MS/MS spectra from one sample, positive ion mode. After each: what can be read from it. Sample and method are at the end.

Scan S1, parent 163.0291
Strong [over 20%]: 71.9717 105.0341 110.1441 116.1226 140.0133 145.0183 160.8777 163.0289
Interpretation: No annotation. tR 1325 s. Collision energy 35.

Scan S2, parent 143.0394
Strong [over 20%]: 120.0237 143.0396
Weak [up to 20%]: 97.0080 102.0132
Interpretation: Unassigned. tR 1345 s. Collision energy 35.

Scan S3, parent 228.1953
Strong [over 20%]: 67.0549 [C5H7+] 69.0705 [C5H9+] 81.0705 [C6H9+] 83.0860 [C6H11+] 95.0859 [C7H11+] 97.1016 [C7H13+] 109.1013 [C8H13+] 175.1481 [C13H19+ (2 H2O + NH3 lost)]
Weak [up to 20%]: 88.0761 [C4H10NO+] 93.0701 [C7H9+] 102.0919 [C5H12NO+] 111.0810 [C7H11O+] 133.1013 [C10H13+ (C3H13NO2 lost)] 193.1590 [C13H21O+ (H2O + NH3 lost)]
Interpretation: The ion is C13H26NO2+. tR 1387 s. Collision energy 35.

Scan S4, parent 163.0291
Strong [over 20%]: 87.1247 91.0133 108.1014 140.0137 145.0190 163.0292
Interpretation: Unassigned. tR 1355 s. Collision energy 35.

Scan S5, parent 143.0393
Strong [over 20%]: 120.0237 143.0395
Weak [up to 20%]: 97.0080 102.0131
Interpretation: Not annotated. tR 1299 s. Collision energy 35.

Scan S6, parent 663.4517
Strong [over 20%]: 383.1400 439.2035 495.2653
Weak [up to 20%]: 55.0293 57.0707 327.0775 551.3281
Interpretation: Unknown. tR 1401 s. Collision energy 35.

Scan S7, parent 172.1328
Strong [over 20%]: 67.0549 [C5H7+] 109.1014 [C8H13+ (CH5NO2 lost)]
Weak [up to 20%]: 83.0860 [C6H11+ (C3H7NO2 lost)] 95.0859 [C7H11+ (C2H7NO2 lost)] 111.0805 [C7H11O+ (C2H7NO lost)] 119.0859 [C9H11+ (2 H2O + NH3 lost)] 126.1108 137.0961 [C9H13O+ (H2O + NH3 lost)]
Interpretation: The ion is C9H18NO2+. tR 1387 s. Collision energy 35.

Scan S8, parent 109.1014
Strong [over 20%]: 67.0549 [C5H7+ (C3H6 lost)] 81.0705 [C6H9+ (C2H4 lost)] 109.1011 [C8H13+ (precursor)]
Weak [up to 20%]: 50.0470 73.9731
Interpretation: The ion is C8H13+. tR 1411 s. Collision energy 35.

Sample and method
Species: Mus musculus
Instrument: Thermo Q Exactive Orbitrap
Method: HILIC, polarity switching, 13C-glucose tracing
Material: placenta
Genotype: wild type
Sample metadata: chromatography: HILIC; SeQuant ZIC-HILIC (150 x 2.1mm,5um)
Study: Atlas of fetal metabolism during mid-to-late gestation and diabetic pregnancy. Dynamic Labelling experiment.
